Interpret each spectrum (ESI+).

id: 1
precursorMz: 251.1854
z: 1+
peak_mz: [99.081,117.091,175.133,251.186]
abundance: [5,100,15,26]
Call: Ion C12H27O5+, likely [M+H]+ of C12H26O5; structure open. Class: Organooxygen compounds. (p = 0.98). Eluted at 4.6 min.
Chance of each structure for C12H26O5 [M+H]+: CC(O)COCC(C)OC(C)COCC(C)O 0.29 | Tetrapropylene glycol, CC(O)COC(C)COC(C)COC(C)CO 0.18 | CC(O)COC(C)COCC(C)OCC(C)O 0.17 | 1-[2-[2-(2-hydroxypropoxy)propoxy]propoxy]propan-2-ol, CC(O)COCC(C)OCC(C)OCC(C)O 0.09 | 3-[3-[3-(3-hydroxypropoxy)propoxy]propoxy]propan-1-ol, OCCCOCCCOCCCOCCCO 0.09 | none of these 0.18
Peak assignments: 251.186 C12H27O5+ precursor | 175.133 C9H19O3+ (loss of C3H8O2) | 117.091 C6H13O2+ | 99.081 C6H11O+

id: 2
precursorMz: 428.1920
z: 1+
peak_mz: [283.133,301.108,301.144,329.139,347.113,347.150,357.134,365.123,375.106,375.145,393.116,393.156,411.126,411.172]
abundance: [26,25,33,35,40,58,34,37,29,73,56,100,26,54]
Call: Ion C20H30NO9+, likely [M+NH4]+ of C20H26O9; structure open. (p = 0.97). Eluted at 4.6 min.
Peak assignments: 393.156 C20H25O8+ (loss of H2O + NH3) | 375.145 C20H23O7+ (loss of 2 H2O + NH3) | 365.123 C18H21O8+ (loss of C2H9NO) | 357.134 C20H21O6+ (loss of H9NO3) | 347.150 C19H23O6+ (loss of CH7NO3) | 347.113 C18H19O7+ (loss of C2H11NO2) | 329.139 C19H21O5+ (loss of CH9NO4) | 301.144 C18H21O4+ | 301.108 C17H17O5+ | 283.133 C18H19O3+

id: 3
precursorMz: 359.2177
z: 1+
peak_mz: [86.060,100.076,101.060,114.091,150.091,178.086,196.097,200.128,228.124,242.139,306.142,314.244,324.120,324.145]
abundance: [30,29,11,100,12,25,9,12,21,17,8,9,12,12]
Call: Ion C17H31N2O6+, likely [M+H]+ of C17H30N2O6; structure open. (p = 0.94). Eluted at 4.6 min.
Peak assignments: 242.139 C12H20NO4+ | 228.124 C11H18NO4+ | 200.128 C10H18NO3+ | 196.097 C10H14NO3+ | 178.086 C10H12NO2+ | 150.091 C9H12NO+ | 114.091 C6H12NO+ | 101.060 C5H9O2+ | 100.076 C5H10NO+ | 86.060 C4H8NO+

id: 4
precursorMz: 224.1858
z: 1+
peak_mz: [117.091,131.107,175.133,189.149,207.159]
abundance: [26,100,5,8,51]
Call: Ion C10H26NO4+, likely [M+NH4]+ of C10H22O4; structure open. Class: Organooxygen compounds. (p = 0.99). Eluted at 4.6 min.
Chance of each structure for C10H22O4 [M+NH4]+: COCC(C)OCC(C)OCC(C)O 0.08 | 3-[3-(3-methoxypropoxy)propoxy]propan-1-ol, COCCCOCCCOCCCO 0.07 | 1-[1-(2-methoxypropoxy)propan-2-yloxy]propan-2-ol, COC(C)COCC(C)OCC(C)O 0.07 | 1-[2-(2-methoxypropoxy)propoxy]propan-2-ol, COC(C)COC(C)COCC(C)O 0.03 | none of these 0.75
Peak assignments: 207.159 C10H23O4+ (loss of NH3) | 189.149 C10H21O3+ (loss of H2O + NH3) | 175.133 C9H19O3+ (loss of CH7NO) | 131.107 C7H15O2+ (loss of C3H11NO2) | 117.091 C6H13O2+

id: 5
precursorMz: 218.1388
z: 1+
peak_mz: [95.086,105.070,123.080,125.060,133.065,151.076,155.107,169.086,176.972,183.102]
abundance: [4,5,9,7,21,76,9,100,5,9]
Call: Ion formula C10H20NO4+; adduct and structure open. (p = 1.00). Eluted at 4.6 min.
Peak assignments: 183.102 C10H15O3+ (loss of H2O + NH3) | 169.086 C9H13O3+ (loss of CH7NO) | 155.107 C9H15O2+ (loss of CH5NO2) | 151.076 C9H11O2+ (loss of CH9NO2) | 133.065 C9H9O+ (loss of CH11NO3) | 125.060 C7H9O2+ (loss of C3H11NO2) | 123.080 C8H11O+ (loss of C2H9NO3) | 105.070 C8H9+ | 95.086 C7H11+

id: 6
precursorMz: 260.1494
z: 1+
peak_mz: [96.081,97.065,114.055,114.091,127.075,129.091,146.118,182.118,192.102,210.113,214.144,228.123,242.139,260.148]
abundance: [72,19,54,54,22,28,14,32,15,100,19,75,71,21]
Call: Ion C12H22NO5+, likely [M+H]+ of C12H21NO5; structure open. Class: Fatty Acyls. (p = 0.98). Eluted at 4.6 min.
Peak assignments: 260.148 C12H22NO5+ precursor | 242.139 C12H20NO4+ (loss of H2O) | 228.123 C11H18NO4+ (loss of CH4O) | 214.144 C11H20NO3+ (loss of CH2O2) | 210.113 C11H16NO3+ (loss of CH6O2) | 192.102 C11H14NO2+ (loss of CH8O3) | 182.118 C10H16NO2+ (loss of C2H6O3) | 146.118 C7H16NO2+ | 129.091 C7H13O2+ | 127.075 C7H11O2+ | 114.091 C6H12NO+ | 114.055 C5H8NO2+ | 97.065 C6H9O+ | 96.081 C6H10N+

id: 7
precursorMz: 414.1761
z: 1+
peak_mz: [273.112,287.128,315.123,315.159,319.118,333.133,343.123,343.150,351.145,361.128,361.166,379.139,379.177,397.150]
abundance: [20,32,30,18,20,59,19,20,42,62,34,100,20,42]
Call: Ion C19H28NO9+, likely [M+NH4]+ of C19H24O9; structure open. (p = 0.98). Eluted at 4.6 min.
Peak assignments: 397.150 C19H25O9+ (loss of NH3) | 379.139 C19H23O8+ (loss of H2O + NH3) | 361.128 C19H21O7+ (loss of 2 H2O + NH3) | 351.145 C18H23O7+ (loss of CH5NO2) | 333.133 C18H21O6+ (loss of CH7NO3) | 319.118 C17H19O6+ (loss of C2H9NO3) | 315.123 C18H19O5+ (loss of CH9NO4) | 287.128 C17H19O4+ | 273.112 C16H17O4+

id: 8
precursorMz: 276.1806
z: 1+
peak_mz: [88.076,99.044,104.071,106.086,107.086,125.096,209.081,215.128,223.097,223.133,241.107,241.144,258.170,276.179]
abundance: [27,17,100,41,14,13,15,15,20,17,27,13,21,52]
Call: Best ion formula, uncertain: C13H26NO5+. (p = 0.86). Eluted at 4.6 min.
Peak assignments: 276.179 C13H26NO5+ precursor | 258.170 C13H24NO4+ (loss of H2O) | 241.144 C13H21O4+ (loss of H2O + NH3) | 223.133 C13H19O3+ (loss of 2 H2O + NH3) | 215.128 C11H19O4+ (loss of C2H7NO) | 125.096 C8H13O+ | 107.086 C8H11+ | 99.044 C5H7O2+

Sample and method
Source given for the study: environmental samples
Acquired on: Q Exactive
Material: reef water dissolved organic matter
Setting: coral reef
Dataset: Moorea2021 Diel PearlJam Recharge
